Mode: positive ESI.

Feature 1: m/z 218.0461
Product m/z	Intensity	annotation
218.0466	0.100	precursor
205.0182	0.034
204.0265	0.060
203.0224	1.000	C7H9NO4S+•
139.0592	0.040
138.0527	0.273	C7H8NO2+ (CH4O2S lost)
122.0576	0.116
121.0499	0.175	C7H7NO+•
110.0586	0.039
93.0576	0.027
Annotation: Likely formula C8H11NO4S ([M+H]+, ion C8H12NO4S+). Confidence 0.99. Retention time: 0.3 min.
Ranked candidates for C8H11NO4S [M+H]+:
- 28% 4-amino-5-methoxy-2-methylbenzenesulfonic acid, COc1cc(S(=O)(=O)O)c(C)cc1N
- 8% 4-methoxy-3-(methylamino)benzenesulfonic acid, CNc1cc(S(=O)(=O)O)ccc1OC
- 64% other

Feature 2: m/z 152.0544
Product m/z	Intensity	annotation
152.0545	0.284	precursor
136.0358	0.096
136.0167	0.055
135.0278	1.000	C4H7O5+ (NH3 lost)
134.0432	0.052	C4H8NO4+ (H2O lost)
128.0445	0.087
110.0331	0.452
109.0468	0.061
108.0420	0.061
107.0321	0.081	C3H7O4+ (CH3NO lost)
Annotation: Ion formula C4H10NO5+; adduct and structure open. May be an in-source fragment. Confidence 0.98. Retention time: 0.4 min.

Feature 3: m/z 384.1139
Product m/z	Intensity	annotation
384.1151	0.038	precursor
253.0748	0.090
252.0713	1.000
234.0601	0.164	C9H8N5O3+
206.0656	0.129	C8H8N5O2+
193.0520	0.022
192.0493	0.177
188.0542	0.154
162.0753	0.206
136.0595	0.150
Annotation: Level 2: S-N6-succinyladenosine | C14H17N5O8 | [M+H]+ | O=C(O)CC(Nc1ncnc2c1ncn2C1OC(CO)C(O)C1O)C(=O)O. Class: Nucleosides, nucleotides, and analogues > Purine nucleosides. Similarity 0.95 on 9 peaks. Retention time: 0.7 min.

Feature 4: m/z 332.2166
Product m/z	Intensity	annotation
201.1214	0.066	C9H17N2O3+
201.0407	0.056
188.0674	0.158
173.1264	1.000	C8H17N2O2+
146.0565	0.081
129.1004	0.063	C6H13N2O+
128.1052	0.151	C7H14NO+
121.0818	0.105
120.0787	0.231	C8H10N+
86.0961	0.097	C5H12N+
Annotation: Likely formula C15H29N3O5 ([M+H]+, ion C15H30N3O5+). Confidence 0.95. Retention time: 2.4 min.
Ranked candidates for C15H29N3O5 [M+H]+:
- 13% Thr-Val-Leu, CC(C)CC(NC(=O)C(NC(=O)C(N)C(C)O)C(C)C)C(=O)O
- 7% Thr-Val-Ile, CCC(C)C(NC(=O)C(NC(=O)C(N)C(C)O)C(C)C)C(=O)O
- 80% other

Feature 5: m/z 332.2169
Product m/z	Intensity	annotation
225.1054	0.130
189.0730	0.082
188.0680	0.754
174.1272	0.153
173.1263	1.000	C8H17N2O2+
159.0908	0.165	C10H11N2+
146.0578	0.506	C9H8NO+
128.1062	0.269	C7H14NO+
120.0783	0.168
110.0964	0.087
Annotation: Likely formula C15H29N3O5 ([M+H]+, ion C15H30N3O5+). Confidence 0.97. Retention time: 2.5 min.
Ranked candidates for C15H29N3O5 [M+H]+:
- 13% Thr-Val-Leu, CC(C)CC(NC(=O)C(NC(=O)C(N)C(C)O)C(C)C)C(=O)O
- 7% Thr-Val-Ile, CCC(C)C(NC(=O)C(NC(=O)C(N)C(C)O)C(C)C)C(=O)O
- 80% other

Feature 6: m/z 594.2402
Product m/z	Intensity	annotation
496.2724	0.183
479.2647	0.303
478.2618	1.000
460.2503	0.127
354.2500	0.216
353.2466	0.883	C21H37O2S+
335.2356	0.408
243.1720	0.153	C17H23O+
208.0626	0.144	C7H14NO4S+
126.0201	0.240	C2H8NO3S+
Annotation: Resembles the [M+H]+ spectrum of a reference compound (CC(CCC(=O)NCCS(=O)(=O)O)C1CCC2C3CCC4CC(OS(=O)(=O)O)CCC4(C)C3CC(O)C12C, m/z 580.2609); the precursor differs by +O -H2. So [M+H]+ of C26H43NO10S2. Treat the relationship as a lead only. Retention time: 3.6 min.

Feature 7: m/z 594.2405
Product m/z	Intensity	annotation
479.2635	0.319
478.2623	1.000
460.2513	0.094
354.2491	0.261
353.2464	0.887	C21H37O2S+
335.2356	0.385
243.1730	0.206	C17H23O+
229.1570	0.241	C16H21O+
208.0614	0.166	C7H14NO4S+
126.0202	0.334	C2H8NO3S+
Annotation: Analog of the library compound (CC(CCC(=O)NCCS(=O)(=O)O)C1CCC2C3CCC4CC(OS(=O)(=O)O)CCC4(C)C3CC(O)C12C); mass difference +13.9793, +O -H2. Likely C26H43NO10S2, observed as [M+H]+. Probably CH2 oxidized to a carbonyl; the site is not known. The formula is firmer than the structure. Retention time: 3.7 min.

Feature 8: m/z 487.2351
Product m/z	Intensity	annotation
373.2752	0.157
371.2564	0.147	C21H39O3S+
356.2628	0.184
355.2613	1.000	C21H39O2S+
353.2489	0.135
313.2135	0.138	C21H29O2+
245.1533	0.063	C13H25O2S+
213.1596	0.074
159.1162	0.069	C12H15+
135.1147	0.076	C10H15+
Annotation: Ion formula probably C24H39O8S+. Likely class: Steroids and steroid derivatives. Confidence 0.75. Retention time: 4.5 min.

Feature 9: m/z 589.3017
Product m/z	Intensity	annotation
589.3013	0.194	precursor
467.2363	0.281
466.2322	1.000	C31H32NO3+
465.2235	0.443	C28H33O6+
464.2159	0.438
421.2358	0.069
406.2113	0.095	C29H28NO+
348.2047	0.089	C22H26N3O+
346.1926	0.068	C15H28N3O6+
299.1372	0.365	C17H19N2O3+
Annotation: Likely formula C33H40N4O6 ([M+H]+, ion C33H41N4O6+). Likely class: Tetrapyrroles and derivatives. Confidence 0.98. Retention time: 4.6 min.
Ranked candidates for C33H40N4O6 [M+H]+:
- 12% CC=C1C(=CC2=NC(=Cc3[nH]c(CC4NC(=O)C(CC)=C4C)c(C)c3CCC(=O)O)C(CCC(=O)O)=C2C)NC(=O)C1C (in silico)
- 88% other

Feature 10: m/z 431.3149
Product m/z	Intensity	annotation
414.3079	0.265
413.3045	1.000
399.3248	0.181
255.2089	0.157	C19H27+
227.1776	0.151	C17H23+
213.1625	0.215	C16H21+
171.1155	0.173	C13H15+
159.1153	0.192	C12H15+
147.1155	0.146	C11H15+
145.0984	0.198
Annotation: C27H46O6, [M+H-2H2O]+, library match (level 2). SMILES C1CC2(C)C(CC1O)CC(O)C1C2CC(O)C2(C)C(C(C)CCCC(CO)C(=O)O)CCC12. Retention time: 4.7 min.

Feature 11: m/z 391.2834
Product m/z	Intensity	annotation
356.2657	0.242
355.2616	1.000	C24H35O2+ (2 H2O lost)
337.2509	0.203	C24H33O+ (3 H2O lost)
173.1303	0.192	C13H17+
161.1306	0.291	C12H17+
159.1147	0.517	C12H15+
147.1146	0.321	C11H15+
145.0994	0.180	C11H13+
135.1147	0.226	C10H15+
133.0995	0.212	C10H13+
Annotation: Likely formula C24H38O4 ([M+H]+, ion C24H39O4+). Likely class: Steroids and steroid derivatives. Confidence 0.81. Retention time: 4.8 min.
Ranked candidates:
- 16% CC(CCC(=O)O)C1CCC2C3CC(=O)C4CC(O)CCC4(C)C3CCC12C as [M+H]+
- 6% 3beta,7beta-Dihydroxychol-5-en-24-oic Acid, CC(CCC(=O)O)C1CCC2C3C(O)C=C4CC(O)CCC4(C)C3CCC12C as [M+H]+
- 4% Muricholic acid, CC(CCC(=O)O)C1CCC2C3C(O)C(O)C4CC(O)CCC4(C)C3CCC12C as [M+H-H2O]+
- 4% 12alpha-hydroxy-3-oxo-5beta-cholan-24-oate, CC(CCC(=O)O)C1CCC2C3CCC4CC(=O)CCC4(C)C3CC(O)C12C as [M+H]+
- 70% other

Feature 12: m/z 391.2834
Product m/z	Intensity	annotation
355.2619	1.000	C24H35O2+ (2 H2O lost)
337.2522	0.257
213.1623	0.287	C16H21+
173.1308	0.327	C13H17+
161.1299	0.472	C12H17+
159.1150	0.734	C12H15+
147.1147	0.455	C11H15+
145.0990	0.302	C11H13+
135.1150	0.373	C10H15+
133.0995	0.383	C10H13+
Annotation: Likely formula C24H38O4 ([M+H]+, ion C24H39O4+). Likely class: Steroids and steroid derivatives. Confidence 0.81. Retention time: 4.8 min.
Ranked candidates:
- 16% CC(CCC(=O)O)C1CCC2C3CC(=O)C4CC(O)CCC4(C)C3CCC12C as [M+H]+
- 6% 3beta,7beta-Dihydroxychol-5-en-24-oic Acid, CC(CCC(=O)O)C1CCC2C3C(O)C=C4CC(O)CCC4(C)C3CCC12C as [M+H]+
- 4% Muricholic acid, CC(CCC(=O)O)C1CCC2C3C(O)C(O)C4CC(O)CCC4(C)C3CCC12C as [M+H-H2O]+
- 4% 12alpha-hydroxy-3-oxo-5beta-cholan-24-oate, CC(CCC(=O)O)C1CCC2C3CCC4CC(=O)CCC4(C)C3CC(O)C12C as [M+H]+
- 70% other

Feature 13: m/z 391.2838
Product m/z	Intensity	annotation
355.2626	0.671
337.2515	0.253
327.2659	0.929	C23H35O+ (CH2O2 + H2O lost)
309.2556	0.383	C23H33+ (CH6O4 lost)
215.1781	1.000	C16H23+
213.1611	0.267	C16H21+
201.1618	0.290	C15H21+
147.1154	0.349	C11H15+
145.0997	0.320	C11H13+
133.0991	0.276	C10H13+
Annotation: [M+H]+, C24H38O4, CC(CCC(=O)O)C1CCC2C3CCC4CC(O)CCC4(C)C3CC(=O)C12C, 12-Ketolithocholic acid [level 2]. Compound class: Steroids and steroid derivatives. Retention time: 5.3 min.

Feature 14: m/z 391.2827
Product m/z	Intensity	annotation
373.2740	0.164
355.2636	0.722
337.2540	0.275
309.2556	1.000	C23H33+ (CH6O4 lost)
215.1765	0.243	C16H23+
213.1617	0.215	C16H21+
199.1463	0.186	C15H19+
149.1310	0.289	C11H17+
145.0999	0.519	C11H13+
133.0986	0.160
Annotation: [M+H]+ of 12-Ketolithocholic acid (C24H38O4); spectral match. CC(CCC(=O)O)C1CCC2C3CCC4CC(O)CCC4(C)C3CC(=O)C12C Isomers are not excluded. (Steroids and steroid derivatives). Retention time: 5.6 min.

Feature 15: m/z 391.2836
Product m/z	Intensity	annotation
355.2619	0.546	C24H35O2+ (2 H2O lost)
337.2523	0.247
310.2600	0.197
309.2558	1.000	C23H33+ (CH6O4 lost)
215.1773	0.208	C16H23+
213.1613	0.161	C16H21+
201.1622	0.172	C15H21+
199.1467	0.242	C15H19+
149.1302	0.213	C11H17+
145.0990	0.526	C11H13+
Annotation: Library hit: 12-Ketolithocholic acid; C24H38O4; [M+H]+; CC(CCC(=O)O)C1CCC2C3CCC4CC(O)CCC4(C)C3CC(=O)C12C. Belongs to Steroids and steroid derivatives. Retention time: 5.6 min.

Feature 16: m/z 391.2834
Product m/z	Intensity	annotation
355.2623	0.548
337.2526	0.295
310.2585	0.236
309.2558	1.000	C23H33+ (CH6O4 lost)
215.1771	0.248	C16H23+
201.1613	0.269	C15H21+
199.1464	0.296	C15H19+
149.1301	0.298	C11H17+
147.1152	0.226	C11H15+
145.0989	0.751	C11H13+
Annotation: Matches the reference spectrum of 12-Ketolithocholic acid. Formula C24H38O4, ion [M+H]+, structure OC1CCC2(C)C(CCC3C2CC(=O)C2(C)C(C(C)CCC(=O)O)CCC32)C1. Belongs to Lipids and lipid-like molecules > Steroids and steroid derivatives. Retention time: 5.7 min.

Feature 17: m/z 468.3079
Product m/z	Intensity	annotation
468.3047	0.151	precursor
465.2783	0.025
451.3226	0.024
285.2410	0.062	C17H33O3+
258.1071	0.028
185.0747	0.063
184.0711	1.000	C5H15NO4P+
124.9974	0.064
104.1061	0.173	C5H14NO+
86.0964	0.076	C5H12N+
Annotation: Fragments are those of a lysophosphatidylcholine. Mass fits LPC 14:0, C22H46NO7P, as [M+H]+. Branching and the place of the chain on the backbone are not determined. Retention time: 5.9 min.

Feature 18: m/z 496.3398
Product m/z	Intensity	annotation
483.3439	0.085
437.2003	0.048
314.2758	0.045
313.2743	0.271	C22H35N+•
185.0753	0.115
184.0712	1.000	C5H15NO4P+
179.0688	0.069	C10H11O3+
173.0201	0.082	C3H10O6P+
163.0686	0.044
124.9979	0.122	C2H6O4P+
Annotation: Ion formula C24H51NO7P+; adduct and structure open. Likely class: Glycerophospholipids. Confidence 0.99. Retention time: 6.4 min.

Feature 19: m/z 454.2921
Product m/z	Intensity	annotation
315.2773	0.034
314.2745	0.215
313.2726	1.000	C19H37O3+
283.2808	0.047
282.2763	0.164	C18H36NO+
179.0475	0.036
162.0214	0.073
155.0093	0.037
95.0841	0.040
81.0709	0.035
Annotation: lysophosphatidylethanolamine; LPE 16:0; C21H44NO7P; [M+H]+. Branching and the place of the chain on the backbone are not determined. Retention time: 6.5 min.

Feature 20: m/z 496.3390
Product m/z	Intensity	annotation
496.3383	0.162	precursor
478.3252	0.039
313.2730	0.053
258.1082	0.025
185.0736	0.049
184.0710	1.000	C5H15NO4P+
124.9975	0.089	C2H6O4P+
104.1055	0.251	C5H14NO+
86.0953	0.043	C5H12N+
Annotation: Level 3: LPC 16:0 | C24H50NO7P | [M+H]+. Retention time: 6.5 min.

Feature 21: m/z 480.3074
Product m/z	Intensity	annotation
341.2924	0.036
340.2921	0.260
339.2874	1.000	C21H39O3+
313.2697	0.051	C19H37O3+
308.2921	0.067	C20H38NO+
149.1301	0.039
149.0930	0.103
135.1149	0.050	C10H15+
121.0990	0.037
97.0998	0.038
Annotation: [M+H]+ of LPE 18:1, C23H46NO7P (rule-based lipid annotation). Retention time: 6.5 min.

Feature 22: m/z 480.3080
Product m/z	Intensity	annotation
340.2908	0.270
339.2877	1.000	C21H39O3+
313.2743	0.075
310.2687	0.060
308.2914	0.055	C20H38NO+
149.0945	0.180	C10H13O+
135.1138	0.056
121.0989	0.074	C9H13+
109.0997	0.065	C8H13+
97.1003	0.057	C7H13+
Annotation: LPE 18:1, C23H46NO7P, [M+H]+; lysophosphatidylethanolamine by its class-specific fragments. The chain is known only by its carbons and double bonds. Retention time: 6.5 min.

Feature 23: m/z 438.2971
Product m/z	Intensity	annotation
438.2980	0.067	precursor
420.2864	0.039
364.2602	0.051
285.2967	0.037
284.2927	0.225	C18H38NO+
267.2857	0.200
266.2824	1.000	C18H36N+
155.0080	0.064	C3H8O5P+
Annotation: [M+H]+ of LPE O-16:1, C21H44NO6P; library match, given at the level the spectrum supports. (ether lysophosphatidylethanolamine). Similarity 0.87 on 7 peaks. Retention time: 6.6 min.

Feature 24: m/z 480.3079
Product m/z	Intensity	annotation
449.1933	0.037
340.2909	0.280
339.2876	1.000	C21H39O3+
313.2719	0.625	C19H37O3+
309.2961	0.060
308.2935	0.170	C20H38NO+
266.2805	0.040	C18H36N+
173.0191	0.054	C3H10O6P+
155.0087	0.107	C3H8O5P+
98.9838	0.047	H4O4P+
Annotation: LPE 18:1, C23H46NO7P, [M+H]+; lysophosphatidylethanolamine by its class-specific fragments. Retention time: 6.6 min.

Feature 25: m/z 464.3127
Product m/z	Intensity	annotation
464.3123	0.120	precursor
446.3023	0.046
390.2757	0.075
311.3107	0.064
310.3085	0.248	C20H40NO+
293.3017	0.243
292.2983	1.000	C20H38N+
155.0089	0.066	C3H8O5P+
149.0928	0.027
98.9835	0.025
Annotation: Likely formula C23H46NO6P ([M+H]+, ion C23H47NO6P+). Likely class: Glycerophospholipids. Confidence 0.99. Retention time: 6.8 min.
Ranked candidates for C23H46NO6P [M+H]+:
- 14% CCCCCC=CCC=CCCCCCCCCNCCOP(=O)(O)OCC(O)CO (in silico)
- 86% other

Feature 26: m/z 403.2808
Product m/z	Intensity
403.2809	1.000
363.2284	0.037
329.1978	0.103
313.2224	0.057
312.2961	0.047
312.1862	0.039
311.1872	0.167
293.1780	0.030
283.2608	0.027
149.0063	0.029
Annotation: Unknown. Retention time: 7.9 min.

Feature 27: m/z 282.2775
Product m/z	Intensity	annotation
147.1146	0.743	C11H15+
135.1148	0.706	C10H15+
133.0998	0.948	C10H13+
119.0832	0.690
109.0999	0.861	C8H13+
107.0844	0.827	C8H11+
97.0999	0.735	C7H13+
95.0846	1.000	C7H11+
83.0846	0.658	C6H11+
81.0687	0.674	C6H9+
Annotation: Ion formula C18H36NO+; adduct and structure open. Confidence 0.95. Retention time: 8.1 min.

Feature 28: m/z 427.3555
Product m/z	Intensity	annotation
427.3582	0.108
205.1210	0.156	C13H17O2+
203.1037	0.105	C13H15O2+
191.1060	0.088	C12H15O2+
177.0896	0.148	C11H13O2+
175.1083	0.093
166.0920	0.124
165.0891	1.000	C10H13O2+
163.1085	0.093
149.0947	0.291	C10H13O+
Annotation: Ion formula C29H47O2+; adduct and structure open. Likely class: Prenol lipids. Confidence 0.94. Retention time: 8.3 min.
Ranked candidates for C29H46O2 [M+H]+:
- 48% CC(C)=CCCC(C)=CCCC(C)CCCC1(C)CCc2c(C)c(O)c(C)c(C)c2O1
- 52% other

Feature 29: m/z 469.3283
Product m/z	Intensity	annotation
469.3231	0.501	precursor
467.3132	0.055
319.2608	0.128	C21H35O2+
205.0479	0.069
188.0369	0.071
187.0346	1.000	C9H8NaO3+
173.0565	0.039
Annotation: Ion formula C28H46NaO4+; adduct and structure open. Another ion of the same compound would help confirm this. Confidence 0.90. Retention time: 8.4 min.

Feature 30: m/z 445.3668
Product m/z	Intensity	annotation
429.3717	0.089
428.3627	0.269	C29H48O2+•
427.3537	0.073	C29H47O2+ (H2O lost)
231.1320	0.075
205.1197	0.185	C13H17O2+
191.1038	0.083	C12H15O2+
177.0889	0.097	C11H13O2+
166.0933	0.073
165.0892	1.000	C10H13O2+
164.0805	0.097
Annotation: Ion formula C29H49O3+; adduct and structure open. Likely class: Prenol lipids. Confidence 1.00. Retention time: 8.9 min.

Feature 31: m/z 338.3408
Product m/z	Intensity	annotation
338.3411	0.830	precursor
149.1306	0.707	C11H17+
135.1148	0.983	C10H15+
121.0995	0.792	C9H13+
114.0897	0.792	C6H12NO+
107.0839	0.587	C8H11+
100.0744	0.718	C5H10NO+
97.1003	1.000	C7H13+
95.0843	0.672	C7H11+
83.0850	1.000	C6H11+
Annotation: [M+H]+ of FA 22:1 amide, C22H43NO; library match, given at the level the spectrum supports. Compound class: fatty acid amide. Retention time: 9.2 min.

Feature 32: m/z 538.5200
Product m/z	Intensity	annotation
426.7953	0.179
408.7883	0.089
381.7979	0.261
363.7880	0.111
336.8010	0.184
318.7899	0.112
282.2770	0.149	C18H36NO+
265.2713	0.223
264.2670	1.000	C18H34N+
252.2672	0.120	C17H34N+
Annotation: Level 3: Cer 18:1;O2/16:0 | C34H67NO3 | [M+H]+. Retention time: 10.9 min.

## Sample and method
Organism: Mus musculus
Mass spectrometer: impact
Study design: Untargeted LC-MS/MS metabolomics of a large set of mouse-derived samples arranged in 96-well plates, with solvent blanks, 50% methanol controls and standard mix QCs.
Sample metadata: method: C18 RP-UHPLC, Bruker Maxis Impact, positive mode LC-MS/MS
Tags: GNPS, Metabolomics, mus musculus
MassIVE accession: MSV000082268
